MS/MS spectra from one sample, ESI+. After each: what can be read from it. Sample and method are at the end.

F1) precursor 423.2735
81.070|10% "C6H9+"
93.070|18% "C7H9+"
95.085|20% "C7H11+"
105.070|9% "C8H9+"
107.085|11% "C8H11+"
109.101|8% "C8H13+"
119.085|6% "C9H11+"
121.101|8% "C9H13+"
131.085|6% "C10H11+"
133.101|8% "C10H13+"
135.117|10% "C10H15+"
145.101|13% "C11H13+"
147.117|11% "C11H15+"
159.117|10% "C12H15+"
185.132|5% "C14H17+"
199.148|7% "C15H19+"
235.169|5%
305.225|7%
323.236|15%
333.221|7%
341.247|33% "C23H33O2+"
351.232|18% "C24H31O2+"
359.258|5% "C23H35O3+"
369.242|10% "C24H33O3+"
387.253|7% "C24H35O4+"
405.263|100% "C24H37O5+"
406.267|12%
423.274|9% "precursor"
Result: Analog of 12-Ketolithocholic acid (CC(CCC(=O)O)C1CCC2C3CCC4CC(O)CCC4(C)C3CC(=O)C12C); mass difference +31.9898, +O2. (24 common, 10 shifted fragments) Ion C24H39O6+, neutral C24H38O6. Treat the relationship as a lead only. Retention time: 291 s.

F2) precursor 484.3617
81.070|15% "C6H9+"
83.086|11% "C6H11+"
89.060|7%
95.085|22% "C7H11+"
107.085|16% "C8H11+"
109.101|32% "C8H13+"
119.085|15% "C9H11+"
121.101|15% "C9H13+"
133.101|16% "C10H13+"
140.068|10%
145.101|17% "C11H13+"
147.116|13% "C11H15+"
159.116|19% "C12H15+"
161.132|12% "C12H17+"
171.117|11% "C13H15+"
199.148|10% "C15H19+"
267.174|10%
269.190|15%
331.164|7%
339.232|12%
359.159|28%
377.284|26%
395.295|100% "C27H39O2+"
413.305|82% "C27H41O3+"
414.309|11%
431.317|32% "C27H43O4+"
443.241|16%
449.324|10% "C27H45O5+"
Result: Likely formula C27H46O6 ([M+NH4]+, ion C27H50NO6+). (p = 0.96). Retention time: 237 s.

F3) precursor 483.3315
59.050|18% "C3H7O+"
69.070|8% "C5H9+"
81.070|22% "C6H9+"
93.070|15% "C7H9+"
95.085|35% "C7H11+"
105.070|8% "C8H9+"
107.085|16% "C8H11+"
109.101|21% "C8H13+"
119.086|15% "C9H11+"
121.101|19% "C9H13+"
133.101|18% "C10H13+"
135.116|13% "C10H15+"
145.101|21% "C11H13+"
147.117|13% "C11H15+"
157.101|7% "C12H13+"
159.117|24% "C12H15+"
171.117|16% "C13H15+"
185.133|7% "C14H17+"
211.149|7% "C16H19+"
213.162|13%
253.195|21% "C19H25+"
393.277|27% "C27H37O2+"
411.289|93% "C27H39O3+"
412.294|25%
413.304|37%
429.299|100% "C27H41O4+"
430.304|20%
431.318|24%
Result: Likely formula C27H46O7 ([M+H]+, ion C27H47O7+). (p = 0.93). Retention time: 271 s.

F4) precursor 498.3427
81.070|23% "C6H9+"
89.060|33%
95.086|23% "C7H11+"
107.085|21% "C8H11+"
108.048|28%
109.101|29% "C8H13+"
133.086|12%
133.101|10% "C10H13+"
135.117|11% "C10H15+"
143.086|10% "C11H11+"
157.101|19% "C12H13+"
159.117|16% "C12H15+"
166.086|53% "C9H12NO2+"
173.096|10% "C12H13O+"
185.132|11% "C14H17+"
187.148|10% "C14H19+"
251.180|18% "C19H23+"
279.210|17%
313.118|31%
369.243|10% "C24H33O3+"
381.283|15%
387.252|19% "C24H35O4+"
391.263|26%
399.290|18% "C26H39O3+"
409.273|73% "C27H37O3+"
417.301|19% "C26H41O4+"
427.284|100% "C27H39O4+"
445.293|44% "C27H41O5+"
Result: Ion formula C27H48NO7+; adduct and structure open. Class: Steroids and steroid derivatives. (p = 0.93). Retention time: 235 s.

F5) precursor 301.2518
81.070|26% "C6H9+"
93.070|17% "C7H9+"
95.085|37% "C7H11+"
105.070|20% "C8H9+"
107.085|26% "C8H11+"
109.101|29% "C8H13+"
119.086|21% "C9H11+"
121.101|34% "C9H13+"
123.117|14% "C9H15+"
131.085|12% "C10H11+"
133.101|32% "C10H13+"
135.117|37% "C10H15+"
145.101|19% "C11H13+"
147.117|24% "C11H15+"
149.133|30% "C11H17+"
159.117|26% "C12H15+"
161.132|24% "C12H17+"
163.148|24% "C12H19+"
165.127|20% "C11H17O+"
173.133|17% "C13H17+"
175.148|31% "C13H19+"
187.148|42% "C14H19+"
189.164|33% "C14H21+"
201.164|14% "C15H21+"
213.164|12% "C16H21+"
227.180|12% "C17H23+"
283.241|100% "C21H31+"
301.251|60% "precursor"
Result: Ion formula C21H33O+; adduct and structure open. (p = 1.00). Retention time: 305 s.

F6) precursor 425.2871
81.070|15% "C6H9+"
93.070|10% "C7H9+"
95.086|17% "C7H11+"
105.070|10% "C8H9+"
107.086|9% "C8H11+"
109.101|11% "C8H13+"
119.085|9% "C9H11+"
121.101|12% "C9H13+"
131.085|9% "C10H11+"
133.101|11% "C10H13+"
135.117|13% "C10H15+"
145.101|17% "C11H13+"
147.117|18% "C11H15+"
157.101|19% "C12H13+"
159.117|21% "C12H15+"
171.117|10% "C13H15+"
175.112|9% "C12H15O+"
185.132|9% "C14H17+"
197.132|12% "C15H17+"
211.148|10% "C16H19+"
227.179|28% "C17H23+"
300.182|14%
335.237|20% "C24H31O+"
353.247|100% "C24H33O2+"
354.251|20%
371.258|92% "C24H35O3+"
372.262|14%
389.270|15% "C24H37O4+"
Result: Likely formula C24H40O6 ([M+H]+, ion C24H41O6+). (p = 0.94). Retention time: 251 s.
Structure candidates for C24H40O6 [M+H]+, most likely first: CC(CCC(=O)O)C1CCC2C3C(O)C(O)C4CC(O)CCC4(C)C3CC(O)C12C: 17%; CC(CCC(=O)O)C1(O)CCC2C3C(O)CC4CC(O)CCC4(C)C3CC(O)C21C: 12%; CC(CCC(=O)O)C1C(O)CC2C3C(O)CC4CC(O)CCC4(C)C3CC(O)C21C: 8%; 1beta-Hydroxycholic acid, CC(CCC(=O)O)C1CCC2C3C(O)CC4CC(O)CC(O)C4(C)C3CC(O)C12C: 8%; other: 55%

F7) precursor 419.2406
67.055|2% "C5H7+"
69.070|2% "C5H9+"
81.070|9% "C6H9+"
93.070|2% "C7H9+"
95.085|4% "C7H11+"
105.070|3% "C8H9+"
107.086|7% "C8H11+"
109.101|10% "C8H13+"
119.086|2% "C9H11+"
121.101|7% "C9H13+"
131.085|4% "C10H11+"
133.102|3% "C10H13+"
135.117|4% "C10H15+"
145.101|6% "C11H13+"
149.096|4% "C10H13O+"
157.102|3% "C12H13+"
159.117|4% "C12H15+"
161.132|3% "C12H17+"
165.091|3% "C10H13O2+"
171.117|2% "C13H15+"
185.133|3% "C14H17+"
303.192|39% "C17H28NaO3+"
304.195|2%
365.282|2%
383.221|3%
383.295|3%
401.231|13% "C22H34NaO5+"
419.241|100% "precursor"
Result: Likely formula C22H36O6 ([M+Na]+, ion C22H36NaO6+). (p = 0.93). Retention time: 301 s.

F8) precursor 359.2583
81.070|12% "C6H9+"
93.070|9% "C7H9+"
95.086|22% "C7H11+"
101.060|11%
105.070|11% "C8H9+"
107.085|14% "C8H11+"
109.101|11% "C8H13+"
119.086|12% "C9H11+"
131.085|11% "C10H11+"
133.101|26% "C10H13+"
135.117|12% "C10H15+"
145.101|29% "C11H13+"
147.117|29% "C11H15+"
149.133|10% "C11H17+"
151.112|14%
159.117|23% "C12H15+"
161.132|9% "C12H17+"
185.132|18% "C14H17+"
199.148|28% "C15H19+"
201.164|16% "C15H21+"
213.164|18% "C16H21+"
229.159|9% "C16H21O+"
241.195|10% "C18H25+"
247.169|9% "C16H23O2+"
323.237|10% "C23H31O+"
341.248|100% "C23H33O2+"
342.252|13%
359.259|25% "precursor"
Result: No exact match. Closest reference: 3a,4b,7a-trihydroxy-5b-cholanoic acid, CC(CCC(=O)O)C1CCC2C3C(O)CC4C(O)C(O)CCC4(C)C3CCC12C ([M+H-2H2O]+ 373.2737), shifted by -14.0157 (-CH2). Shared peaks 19, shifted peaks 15. Ion formula C23H35O3+. The link is tentative. Retention time: 297 s.

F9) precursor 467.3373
81.070|45% "C6H9+"
83.049|32%
83.086|21% "C6H11+"
93.070|21% "C7H9+"
95.086|47% "C7H11+"
101.060|43% "C5H9O2+"
107.085|44% "C8H11+"
109.101|55% "C8H13+"
119.086|23% "C9H11+"
121.101|31% "C9H13+"
125.096|22% "C8H13O+"
135.116|24% "C10H15+"
145.101|35% "C11H13+"
147.117|33% "C11H15+"
157.101|33% "C12H13+"
159.117|25% "C12H15+"
161.132|21% "C12H17+"
171.117|29% "C13H15+"
173.132|22% "C13H17+"
199.148|26% "C15H19+"
211.149|25%
251.180|40%
269.190|26%
287.200|22%
377.284|43% "C27H37O+"
395.295|100% "C27H39O2+"
413.306|88% "C27H41O3+"
431.318|53%
Result: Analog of 2alpha,3beta,12alpha,21,24(R),25-Hexahydroxylanost-8-ene (CC(C)(O)C(O)CCC(CO)C1CCC2(C)C3=C(CC(O)C12C)C1(C)CC(O)C(O)C(C)(C)C1CC3); mass difference -42.0470, -C3H6. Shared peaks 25, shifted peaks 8. Formula C27H46O6, [M+H]+. The link is tentative. Retention time: 236 s.

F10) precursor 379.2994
81.070|15% "C6H9+"
83.086|10% "C6H11+"
93.070|12% "C7H9+"
95.085|18% "C7H11+"
107.085|14% "C8H11+"
109.101|24% "C8H13+"
119.085|5% "C9H11+"
121.101|11% "C9H13+"
143.086|6% "C11H11+"
145.101|16% "C11H13+"
157.102|20% "C12H13+"
159.117|11% "C12H15+"
171.117|16% "C13H15+"
173.132|5% "C13H17+"
183.117|12% "C14H15+"
185.133|10% "C14H17+"
197.132|10% "C15H17+"
209.132|10% "C16H17+"
211.149|8% "C16H19+"
225.164|12% "C17H21+"
237.164|6% "C18H21+"
251.180|9% "C19H23+"
253.196|16% "C19H25+"
297.221|14% "C21H29O+"
343.190|10%
361.200|10%
361.289|17% "C27H37+"
379.299|100% "precursor"
Result: Ion formula C27H39O+; adduct and structure open. (p = 1.00). Retention time: 241 s.

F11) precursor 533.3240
73.029|4%
81.070|4% "C6H9+"
89.060|8%
95.085|5% "C7H11+"
107.085|5% "C8H11+"
109.101|6% "C8H13+"
119.086|5% "C9H11+"
126.022|19% "C2H8NO3S+"
126.091|4%
133.085|5%
147.117|4% "C11H15+"
159.116|5% "C12H15+"
185.129|5% "C9H17N2O2+"
199.148|5% "C15H19+"
208.064|13% "C7H14NO4S+"
209.133|7% "C16H17+"
213.163|4% "C16H21+"
227.143|6% "C16H19O+"
319.242|19%
337.252|45%
429.231|8%
447.240|6%
462.266|100% "C26H40NO4S+"
463.273|15% "C23H43O7S+"
465.253|21%
480.275|14%
500.045|4%
515.300|4%
Result: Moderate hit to Taurocholic acid, CC(CCC(=O)NCCS(=O)(=O)O)C1CCC2C3C(O)CC4CC(O)CCC4(C)C3CC(O)C12C; C26H45NO7S as [M+NH4]+. The formula is firmer than the structure. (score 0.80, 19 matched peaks). Retention time: 251 s.

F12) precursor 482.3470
81.070|16% "C6H9+"
93.070|17% "C7H9+"
95.085|19% "C7H11+"
107.086|24% "C8H11+"
109.101|49% "C8H13+"
133.101|14% "C10H13+"
145.101|16% "C11H13+"
147.116|16% "C11H15+"
159.117|20% "C12H15+"
173.133|16% "C13H17+"
199.148|13% "C15H19+"
267.173|12%
269.191|13%
281.226|19%
285.185|15%
317.179|28%
318.182|30%
335.189|74%
336.193|92% "C19H28O5+•"
353.201|14%
354.203|23% "C19H30O6+•"
375.268|17%
393.279|91% "C27H37O2+"
394.283|18%
410.277|27%
411.288|100% "C27H39O3+"
429.299|73% "C27H41O4+"
447.305|17%
Result: Likely formula C27H44O6 ([M+NH4]+, ion C27H48NO6+). (p = 0.98). Retention time: 291 s.
Structure candidates for C27H44O6 [M+NH4]+, most likely first: CC(CC=CC(CO)C(=O)O)C1CCC2C3C(O)CC4CC(O)CCC4(C)C3CC(O)C12C: 11%; other: 89%

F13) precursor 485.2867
109.101|1%
413.305|1%
449.266|1%
467.276|32% "C27H40NaO5+"
468.280|4%
485.286|100% "precursor"
Result: Likely formula C27H42O6 ([M+Na]+, ion C27H42NaO6+). (p = 0.94). Retention time: 284 s.
Structure candidates for C27H42O6 [M+Na]+, most likely first: 2-dehydroecdysone, CC(C(O)CCC(C)(C)O)C1CCC2(O)C3=CC(=O)C4CC(O)C(=O)CC4(C)C3CCC12C: 9%; shidasterone, CC1(C)CCC(C(C)(O)C2CCC3(O)C4=CC(=O)C5CC(O)C(O)CC5(C)C4CCC23C)O1: 7%; other: 84%

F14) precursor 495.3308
69.070|14% "C5H9+"
81.070|45% "C6H9+"
85.065|14% "C5H9O+"
95.086|19% "C7H11+"
99.080|34% "C6H11O+"
107.085|48% "C8H11+"
109.065|16% "C7H9O+"
109.101|62% "C8H13+"
119.085|33% "C9H11+"
121.101|33% "C9H13+"
132.102|14%
133.101|30% "C10H13+"
135.117|17% "C10H15+"
147.117|14% "C11H15+"
164.071|33%
167.106|18% "C10H15O2+"
175.112|17% "C12H15O+"
177.127|18% "C12H17O+"
182.081|18%
189.124|42%
197.133|15% "C15H17+"
202.084|100%
425.266|13%
441.301|31% "C28H41O4+"
443.281|32% "C27H39O5+"
459.264|14%
459.319|19%
477.319|53% "C28H45O6+"
Result: Tentative composition C28H47O7+. (p = 0.80). Retention time: 226 s.

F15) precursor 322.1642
55.055|6% "C4H7+"
81.070|8% "C6H9+"
83.086|18% "C6H11+"
85.065|8% "C5H9O+"
108.081|17% "C7H10N+"
126.091|36% "C7H12NO+"
127.076|7% "C7H11O2+"
136.075|6% "C8H10NO+"
150.091|20% "C9H12NO+"
154.086|86% "C8H12NO2+"
159.118|7% "C12H15+"
166.086|72% "C9H12NO2+"
168.102|26% "C9H14NO2+"
178.086|8% "C10H12NO2+"
196.097|100% "C10H14NO3+"
203.107|8% "C13H15O2+"
208.097|67% "C11H14NO3+"
217.123|8% "C14H17O2+"
227.107|7% "C15H15O2+"
231.137|18% "C15H19O2+"
244.133|70% "C15H18NO2+"
245.116|29% "C15H17O3+"
259.133|23% "C16H19O3+"
262.143|31% "C15H20NO3+"
280.154|20% "C15H22NO4+"
286.143|47% "C17H20NO3+"
304.153|57% "C17H22NO4+"
322.166|18% "precursor"
Result: Likely formula C17H23NO5 ([M+H]+, ion C17H24NO5+). (p = 0.72). Retention time: 229 s.

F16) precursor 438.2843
81.070|7%
93.070|9% "C7H9+"
95.085|4% "C7H11+"
105.070|3% "C8H9+"
107.085|6% "C8H11+"
119.086|7% "C9H11+"
121.101|3%
133.101|9%
135.080|3%
145.101|8% "C11H13+"
147.117|3% "C11H15+"
159.117|8% "C12H15+"
169.101|4% "C13H13+"
171.117|3% "C13H15+"
183.117|3% "C14H15+"
201.128|3% "C14H17O+"
211.148|3% "C16H19+"
239.143|4%
321.222|9% "C23H29O+"
339.233|3% "C23H31O2+"
341.210|7%
349.217|23% "C24H29O2+"
357.245|4%
367.227|62% "C24H31O3+"
368.230|8%
385.237|100% "C24H33O4+"
386.240|7%
403.248|38% "C24H35O5+"
Result: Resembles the [M+NH4]+ spectrum of Dehydrocholic acid (CC(CCC(=O)O)C1CCC2C3C(=O)CC4CC(=O)CCC4(C)C3CC(=O)C12C, m/z 420.2744); the precursor differs by +H2O. 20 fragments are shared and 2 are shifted. That gives C24H40NO6+. The scaffold is a hypothesis. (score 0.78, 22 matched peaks). Retention time: 222 s.

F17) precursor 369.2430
81.070|12% "C6H9+"
93.070|6% "C7H9+"
95.085|8% "C7H11+"
107.085|7% "C8H11+"
109.101|5% "C8H13+"
119.085|8% "C9H11+"
121.101|7% "C9H13+"
133.101|5% "C10H13+"
143.085|5% "C11H11+"
145.101|7% "C11H13+"
147.117|5% "C11H15+"
157.101|10% "C12H13+"
159.117|7% "C12H15+"
171.116|6% "C13H15+"
173.097|10% "C12H13O+"
175.112|12% "C12H15O+"
183.117|5% "C14H15+"
195.117|5% "C15H15+"
209.133|6% "C16H17+"
211.148|3% "C16H19+"
213.127|3%
227.143|6% "C16H19O+"
250.171|5% "C19H22+•"
315.197|6%
327.195|5%
333.219|8%
351.232|32% "C24H31O2+"
369.243|100% "precursor"
Result: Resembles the [M+H-2H2O]+ spectrum of Muricholic acid (CC(CCC(=O)O)C1CCC2C3C(O)C(O)C4CC(O)CCC4(C)C3CCC12C, m/z 373.2737); the precursor differs by -H4. (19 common, 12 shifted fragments) Ion formula C24H33O3+. The formula is firmer than the structure. Retention time: 289 s.

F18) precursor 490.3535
55.055|3% "C4H7+"
69.070|4% "C5H9+"
81.070|9% "C6H9+"
85.065|3% "C5H9O+"
93.070|3% "C7H9+"
95.086|8% "C7H11+"
105.070|4% "C8H9+"
107.086|10% "C8H11+"
109.101|12% "C8H13+"
119.086|7% "C9H11+"
121.102|9% "C9H13+"
123.117|9% "C9H15+"
125.097|3% "C8H13O+"
133.101|3% "C10H13+"
135.081|3% "C9H11O+"
135.117|3% "C10H15+"
145.102|4% "C11H13+"
147.117|7% "C11H15+"
149.097|7% "C10H13O+"
149.133|4% "C11H17+"
159.117|6% "C12H15+"
173.134|2%
305.200|8% "C18H27NO3+•"
306.207|9% "C18H28NO3+"
399.291|3%
445.295|5% "C27H41O5+"
472.345|4%
490.355|100% "precursor"
Result: Ion formula C29H48NO5+; adduct and structure open. (p = 1.00). Retention time: 295 s.

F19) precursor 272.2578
57.070|3%
84.960|2%
86.060|7% "C4H8NO+"
100.076|13% "C5H10NO+"
192.910|3%
210.922|2%
254.248|100% "C16H32NO+"
255.251|8%
272.258|32% "precursor"
Result: Likely formula C16H33NO2 ([M+H]+, ion C16H34NO2+). (p = 0.81). Retention time: 304 s.
Structure candidates for C16H33NO2 [M+H]+, most likely first: CCCCCCCCCCCCN1CCOC(O)C1 (in silico): 11%; other: 89%

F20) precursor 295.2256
56.965|34%
67.055|38% "C5H7+"
69.070|24% "C5H9+"
71.086|54% "C5H11+"
79.054|32% "C6H7+"
81.070|65% "C6H9+"
91.054|23% "C7H7+"
93.070|34% "C7H9+"
95.085|41% "C7H11+"
97.101|31% "C7H13+"
99.080|42% "C6H11O+"
105.070|27% "C8H9+"
107.085|45% "C8H11+"
109.101|36% "C8H13+"
119.085|27% "C9H11+"
121.101|28% "C9H13+"
135.117|24% "C10H15+"
147.117|30% "C11H15+"
151.111|29% "C10H15O+"
218.131|24%
227.138|27%
236.143|37%
245.147|28%
254.153|58%
263.158|59%
276.131|35%
277.215|100% "C18H29O2+"
295.226|45% "precursor"
Result: Ion formula C18H31O3+; adduct and structure open. (p = 1.00). Retention time: 265 s.

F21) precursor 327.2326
67.054|15% "C5H7+"
81.070|24% "C6H9+"
93.070|9% "C7H9+"
95.086|24% "C7H11+"
105.070|19% "C8H9+"
107.085|20% "C8H11+"
109.101|14% "C8H13+"
119.085|18% "C9H11+"
121.101|17% "C9H13+"
131.085|18% "C10H11+"
133.101|19% "C10H13+"
135.117|8% "C10H15+"
145.101|21% "C11H13+"
147.116|18% "C11H15+"
157.101|7% "C12H13+"
159.117|25% "C12H15+"
161.133|7% "C12H17+"
173.132|7% "C13H17+"
177.091|8% "C11H13O2+"
185.133|14% "C14H17+"
195.101|7%
253.195|54% "C19H25+"
273.184|8% "C18H25O2+"
281.226|7% "C21H29+"
291.193|7%
292.226|21%
309.220|9% "C22H29O+"
327.231|100% "precursor"
Result: Ion formula C22H31O2+; adduct and structure open. (p = 0.95). Retention time: 250 s.

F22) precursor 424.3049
81.070|19% "C6H9+"
93.070|24% "C7H9+"
95.086|25% "C7H11+"
105.070|14% "C8H9+"
107.085|20% "C8H11+"
109.101|21% "C8H13+"
111.081|21% "C7H11O+"
119.086|14% "C9H11+"
121.101|16% "C9H13+"
135.117|13% "C10H15+"
145.101|24% "C11H13+"
147.117|17% "C11H15+"
157.101|19% "C12H13+"
159.117|28% "C12H15+"
185.132|12% "C14H17+"
299.138|42%
335.235|25%
341.248|13% "C23H33O2+"
351.232|18%
353.248|90% "C24H33O2+"
369.242|24%
370.246|19%
371.258|100% "C24H35O3+"
372.262|15%
387.256|10%
389.269|79% "C24H37O4+"
405.264|23%
406.264|13%
Result: Likely formula C24H38O5 ([M+NH4]+, ion C24H42NO5+). (p = 0.98). Retention time: 295 s.
Structure candidates for C24H38O5 [M+NH4]+, most likely first: 2beta,3beta-Dihydroxy-6-oxo-5alpha-cholan-24-oic Acid, CC(CCC(=O)O)C1CCC2C3CC(=O)C4CC(O)C(O)CC4(C)C3CCC12C: 7%; CC(CCC(=O)O)C1CCC2C3C(O)C(=O)C4CC(O)CCC4(C)C3CCC12C: 7%; CC(CCC(=O)O)C1CCC2C(CC=O)C(C3(C)CCC(O)CC3=O)CCC12C: 4%; other: 82%

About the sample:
Sample origin: Rattus norvegicus
Instrument: maXis
Run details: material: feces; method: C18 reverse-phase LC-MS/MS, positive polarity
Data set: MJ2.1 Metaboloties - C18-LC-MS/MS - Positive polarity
